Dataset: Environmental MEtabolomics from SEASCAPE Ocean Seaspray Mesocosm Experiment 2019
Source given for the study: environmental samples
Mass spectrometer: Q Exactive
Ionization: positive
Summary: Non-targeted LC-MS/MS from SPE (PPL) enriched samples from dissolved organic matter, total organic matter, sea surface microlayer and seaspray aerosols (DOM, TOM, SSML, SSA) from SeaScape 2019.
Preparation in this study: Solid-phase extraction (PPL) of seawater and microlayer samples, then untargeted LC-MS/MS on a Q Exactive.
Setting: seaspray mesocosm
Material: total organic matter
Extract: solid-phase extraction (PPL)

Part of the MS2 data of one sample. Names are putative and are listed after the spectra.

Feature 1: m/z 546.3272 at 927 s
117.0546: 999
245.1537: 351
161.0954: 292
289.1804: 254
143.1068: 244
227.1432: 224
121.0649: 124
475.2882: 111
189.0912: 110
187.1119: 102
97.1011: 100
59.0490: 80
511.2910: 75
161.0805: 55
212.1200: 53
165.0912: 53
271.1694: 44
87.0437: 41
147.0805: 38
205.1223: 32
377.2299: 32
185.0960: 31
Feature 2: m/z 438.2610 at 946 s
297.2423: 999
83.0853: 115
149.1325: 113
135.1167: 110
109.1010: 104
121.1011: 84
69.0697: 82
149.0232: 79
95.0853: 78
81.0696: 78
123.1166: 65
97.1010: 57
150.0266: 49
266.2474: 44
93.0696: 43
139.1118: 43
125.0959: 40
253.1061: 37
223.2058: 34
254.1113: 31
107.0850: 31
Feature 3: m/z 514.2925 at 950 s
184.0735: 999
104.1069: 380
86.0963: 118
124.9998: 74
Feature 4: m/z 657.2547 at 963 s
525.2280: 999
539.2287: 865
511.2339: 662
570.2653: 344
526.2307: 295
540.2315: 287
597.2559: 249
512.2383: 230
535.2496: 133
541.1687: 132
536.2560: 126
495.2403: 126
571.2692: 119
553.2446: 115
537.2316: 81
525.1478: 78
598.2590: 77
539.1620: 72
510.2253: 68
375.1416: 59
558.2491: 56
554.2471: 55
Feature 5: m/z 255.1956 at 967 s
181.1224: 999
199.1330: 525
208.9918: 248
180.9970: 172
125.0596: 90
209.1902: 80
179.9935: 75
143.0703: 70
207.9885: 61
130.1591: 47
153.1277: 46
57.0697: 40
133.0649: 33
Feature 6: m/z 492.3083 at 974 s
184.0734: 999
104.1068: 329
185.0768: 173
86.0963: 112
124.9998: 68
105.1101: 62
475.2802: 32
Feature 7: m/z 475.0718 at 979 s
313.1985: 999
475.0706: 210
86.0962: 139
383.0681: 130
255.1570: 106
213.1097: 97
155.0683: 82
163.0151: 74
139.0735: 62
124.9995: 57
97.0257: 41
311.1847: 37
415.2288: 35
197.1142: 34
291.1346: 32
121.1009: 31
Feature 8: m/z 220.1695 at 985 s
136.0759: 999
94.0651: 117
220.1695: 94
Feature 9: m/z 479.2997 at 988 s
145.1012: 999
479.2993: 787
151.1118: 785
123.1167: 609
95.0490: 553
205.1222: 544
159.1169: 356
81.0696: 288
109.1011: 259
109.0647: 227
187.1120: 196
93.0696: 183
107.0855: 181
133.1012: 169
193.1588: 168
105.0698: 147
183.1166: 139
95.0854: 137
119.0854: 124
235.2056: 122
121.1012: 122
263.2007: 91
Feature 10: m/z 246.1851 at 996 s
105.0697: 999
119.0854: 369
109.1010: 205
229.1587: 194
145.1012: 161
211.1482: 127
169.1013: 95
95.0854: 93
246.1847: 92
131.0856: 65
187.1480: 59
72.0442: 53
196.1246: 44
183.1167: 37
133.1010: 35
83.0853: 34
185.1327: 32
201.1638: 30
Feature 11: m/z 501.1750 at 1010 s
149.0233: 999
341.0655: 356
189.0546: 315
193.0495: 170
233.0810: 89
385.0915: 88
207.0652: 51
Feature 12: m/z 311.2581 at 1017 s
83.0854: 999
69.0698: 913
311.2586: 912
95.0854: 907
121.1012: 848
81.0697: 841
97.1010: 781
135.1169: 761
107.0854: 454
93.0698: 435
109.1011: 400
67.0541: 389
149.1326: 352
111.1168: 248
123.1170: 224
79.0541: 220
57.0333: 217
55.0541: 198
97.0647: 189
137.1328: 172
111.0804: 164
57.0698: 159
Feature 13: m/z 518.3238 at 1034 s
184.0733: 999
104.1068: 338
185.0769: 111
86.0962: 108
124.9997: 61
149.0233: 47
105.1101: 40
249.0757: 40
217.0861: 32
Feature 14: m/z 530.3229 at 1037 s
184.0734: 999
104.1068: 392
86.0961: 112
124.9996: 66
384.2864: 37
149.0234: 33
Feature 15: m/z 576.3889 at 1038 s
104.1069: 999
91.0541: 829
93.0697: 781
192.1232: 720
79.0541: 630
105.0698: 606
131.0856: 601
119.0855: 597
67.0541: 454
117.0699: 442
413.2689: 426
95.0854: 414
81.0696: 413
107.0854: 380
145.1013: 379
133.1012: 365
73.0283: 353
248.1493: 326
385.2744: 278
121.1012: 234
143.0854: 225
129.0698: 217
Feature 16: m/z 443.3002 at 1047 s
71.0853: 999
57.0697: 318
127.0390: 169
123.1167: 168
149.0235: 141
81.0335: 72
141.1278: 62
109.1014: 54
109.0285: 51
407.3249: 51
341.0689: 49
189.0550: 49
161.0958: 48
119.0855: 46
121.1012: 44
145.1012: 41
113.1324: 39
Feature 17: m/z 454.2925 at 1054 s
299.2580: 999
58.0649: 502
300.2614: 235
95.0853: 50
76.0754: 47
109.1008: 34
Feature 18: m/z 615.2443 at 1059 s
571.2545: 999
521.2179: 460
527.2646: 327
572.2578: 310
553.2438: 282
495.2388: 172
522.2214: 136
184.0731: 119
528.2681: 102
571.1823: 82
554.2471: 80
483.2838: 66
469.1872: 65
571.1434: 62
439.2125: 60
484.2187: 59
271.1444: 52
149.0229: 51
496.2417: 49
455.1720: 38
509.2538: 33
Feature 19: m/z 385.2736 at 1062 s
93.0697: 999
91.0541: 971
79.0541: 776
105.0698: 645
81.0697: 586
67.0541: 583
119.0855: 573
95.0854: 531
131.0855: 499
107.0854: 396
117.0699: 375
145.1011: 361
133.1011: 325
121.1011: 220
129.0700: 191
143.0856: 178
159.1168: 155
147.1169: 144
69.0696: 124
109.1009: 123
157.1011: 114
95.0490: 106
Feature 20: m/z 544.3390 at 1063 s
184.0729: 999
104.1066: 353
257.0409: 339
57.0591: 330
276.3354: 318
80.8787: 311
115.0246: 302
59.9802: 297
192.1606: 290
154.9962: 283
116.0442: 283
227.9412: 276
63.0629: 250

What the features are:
1 (546.3272): C27H48NO10+; most likely C27H44O10 as [M+NH4]+. No structure assigned.
Annotated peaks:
  59.0490 C3H7O+
  87.0437 C4H7O2+
  97.1011 C7H13+
  117.0546 C5H9O3+
  121.0649 C8H9O+
  143.1068 C8H15O2+
  161.0805 C7H13O4+
  161.0954 C11H13O+
  165.0912 C10H13O2+
  187.1119 C13H15O+
  189.0912 C12H13O2+
  227.1432 C16H19O+
  245.1537 C16H21O2+
  271.1694 C18H23O2+
  289.1804 C18H25O3+
  511.2910 C27H43O9+ (H2O + NH3 lost)
2 (438.2610): LPE 15:1, C20H40NO7P, [M+H]+; lysophosphatidylethanolamine by its class-specific fragments. Double-bond position and branching are not determined.
Annotated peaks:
  69.0697 C5H9+
  81.0696 C6H9+
  83.0853 C6H11+
  93.0696 C7H9+
  95.0853 C7H11+
  97.1010 C7H13+
  109.1010 C8H13+
  121.1011 C9H13+
  123.1166 C9H15+
  135.1167 C10H15+
  139.1118 C9H15O+
  149.0232 C8H5O3+
  149.1325 C11H17+
  266.2474 C17H32NO+
  297.2423 C18H33O3+
3 (514.2925): [M+H]+ of LPC 18:5, C26H44NO7P (rule-based lipid annotation). The chain is known only by its carbons and double bonds.
Annotated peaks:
  86.0963 C5H12N+
  104.1069 C5H14NO+
  124.9998 C2H6O4P+
  184.0735 C5H15NO4P+
4 (657.2547): No annotation.
5 (255.1956): C15H27O3+; most likely C15H26O3 as [M+H]+. No structure assigned.
Annotated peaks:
  57.0697 C4H9+
  125.0596 C7H9O2+
  143.0703 C7H11O3+
  153.1277 C10H17O+
  181.1224 C11H17O2+ (C4H10O lost)
  199.1330 C11H19O3+ (C4H8 lost)
  209.1902 C14H25O+ (CH2O2 lost)
6 (492.3083): LPC 16:2, C24H46NO7P, [M+H]+; lysophosphatidylcholine by its class-specific fragments. The chain is known only by its carbons and double bonds.
Annotated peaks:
  86.0963 C5H12N+
  104.1068 C5H14NO+
  124.9998 C2H6O4P+
  184.0734 C5H15NO4P+
7 (475.0718): No annotation.
8 (220.1695): C14H22NO+; most likely C14H21NO as [M+H]+. No structure assigned.
Annotated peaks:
  94.0651 C6H8N+
  136.0759 C8H10NO+ (C6H12 lost)
  220.1695 C14H22NO+ (precursor)
9 (479.2997): Composition C27H43O7+; not identified further.
Annotated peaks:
  81.0696 C6H9+
  93.0696 C7H9+
  95.0490 C6H7O+
  95.0854 C7H11+
  105.0698 C8H9+
  107.0855 C8H11+
  109.0647 C7H9O+
  109.1011 C8H13+
  119.0854 C9H11+
  121.1012 C9H13+
  123.1167 C9H15+
  133.1012 C10H13+
  145.1012 C11H13+
  151.1118 C10H15O+
  159.1169 C12H15+
  183.1166 C14H15+
  187.1120 C13H15O+
  193.1588 C13H21O+
  205.1222 C13H17O2+
  235.2056 C16H27O+
  263.2007 C17H27O2+
  479.2993 C27H43O7+ (precursor)
10 (246.1851): Composition C16H24NO+; not identified further.
Annotated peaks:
  72.0442 C3H6NO+
  95.0854 C7H11+
  105.0697 C8H9+
  109.1010 C8H13+
  119.0854 C9H11+
  131.0856 C10H11+
  145.1012 C11H13+
  169.1013 C13H13+ (C3H11NO lost)
  187.1480 C14H19+ (C2H5NO lost)
  211.1482 C16H19+ (H2O + NH3 lost)
  229.1587 C16H21O+ (NH3 lost)
  246.1847 C16H24NO+ (precursor)
11 (501.1750): Composition C26H29O10+; not identified further.
Annotated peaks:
  149.0233 C8H5O3+
  189.0546 C11H9O3+
  193.0495 C10H9O4+
  207.0652 C11H11O4+
  233.0810 C13H13O4+
  341.0655 C18H13O7+
  385.0915 C20H17O8+
12 (311.2581): Composition C19H35O3+; not identified further. Possibly formed in the source.
Annotated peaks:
  55.0541 C4H7+
  57.0333 C3H5O+
  57.0698 C4H9+
  67.0541 C5H7+
  69.0698 C5H9+
  79.0541 C6H7+
  81.0697 C6H9+
  83.0854 C6H11+
  93.0698 C7H9+
  95.0854 C7H11+
  97.0647 C6H9O+
  97.1010 C7H13+
  107.0854 C8H11+
  109.1011 C8H13+
  111.0804 C7H11O+
  111.1168 C8H15+
  121.1012 C9H13+
  123.1170 C9H15+
  135.1169 C10H15+
  137.1328 C10H17+
  149.1326 C11H17+
  311.2586 C19H35O3+ (precursor)
13 (518.3238): Level 3: LPC 18:3 | C26H48NO7P | [M+H]+. Double-bond position and branching are not determined.
Annotated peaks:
  86.0962 C5H12N+
  104.1068 C5H14NO+
  124.9997 C2H6O4P+
  149.0233 C8H5O3+
  184.0733 C5H15NO4P+
14 (530.3229): [M+H]+ of LPC 19:4, C27H48NO7P (rule-based lipid annotation).
Annotated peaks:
  86.0961 C5H12N+
  104.1068 C5H14NO+
  124.9996 C2H6O4P+
  184.0734 C5H15NO4P+
15 (576.3889): Composition C33H54NO7+; not identified further.
Annotated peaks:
  67.0541 C5H7+
  73.0283 C3H5O2+
  79.0541 C6H7+
  81.0696 C6H9+
  91.0541 C7H7+
  93.0697 C7H9+
  95.0854 C7H11+
  104.1069 C5H14NO+
  105.0698 C8H9+
  107.0854 C8H11+
  117.0699 C9H9+
  119.0855 C9H11+
  121.1012 C9H13+
  129.0698 C10H9+
  131.0856 C10H11+
  133.1012 C10H13+
  143.0854 C11H11+
  145.1013 C11H13+
  192.1232 C8H18NO4+
  248.1493 C11H22NO5+
  385.2744 C25H37O3+
  413.2689 C26H37O4+
16 (443.3002): Best ion formula, uncertain: C24H43O7+.
Annotated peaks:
  57.0697 C4H9+
  71.0853 C5H11+
  81.0335 C5H5O+
  109.0285 C6H5O2+
  109.1014 C8H13+
  119.0855 C9H11+
  121.1012 C9H13+
  123.1167 C9H15+
  127.0390 C6H7O3+
  141.1278 C9H17O+
  145.1012 C11H13+
  149.0235 C8H5O3+
  161.0958 C11H13O+
  189.0550 C11H9O3+
17 (454.2925): C21H45NO7P+; most likely C21H44NO7P as [M+H]+. No structure assigned.
Annotated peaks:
  58.0649 C3H8N+
  76.0754 C3H10NO+
  95.0853 C7H11+
  299.2580 C18H35O3+
Structure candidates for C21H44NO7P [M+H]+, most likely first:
  0.14 CCC(C)CCCCCCCCCCC(=O)OCC(O)COP(=O)(O)OCCNC
  0.12 CCCCCCCCCCCCCCC(=O)OCC(O)COP(=O)(O)OCCNC (in silico)
  0.74 not listed
18 (615.2443): C33H35N4O8+; most likely C33H34N4O8 as [M+H]+. No structure assigned.
Annotated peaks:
  149.0229 C8H5O3+
  184.0731 C9H12O4+•
  271.1444 C16H19N2O2+
  439.2125 C27H27N4O2+
  469.1872 C27H25N4O4+
  527.2646 C31H35N4O4+ (C2O4 lost)
  553.2438 C32H33N4O5+ (CH2O3 lost)
  571.1823 C30H27N4O8+ (C3H8 lost)
  571.2545 C32H35N4O6+ (CO2 lost)
19 (385.2736): Composition C25H37O3+; not identified further.
Annotated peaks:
  67.0541 C5H7+
  69.0696 C5H9+
  79.0541 C6H7+
  81.0697 C6H9+
  91.0541 C7H7+
  93.0697 C7H9+
  95.0490 C6H7O+
  95.0854 C7H11+
  105.0698 C8H9+
  107.0854 C8H11+
  109.1009 C8H13+
  117.0699 C9H9+
  119.0855 C9H11+
  121.1011 C9H13+
  129.0700 C10H9+
  131.0855 C10H11+
  133.1011 C10H13+
  143.0856 C11H11+
  145.1011 C11H13+
  147.1169 C11H15+
  157.1011 C12H13+
  159.1168 C12H15+
20 (544.3390): Lipid: LPC 20:4 (C28H50NO7P, [M+H]+). The chain is known only by its carbons and double bonds.
Annotated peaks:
  104.1066 C5H14NO+
  184.0729 C5H15NO4P+
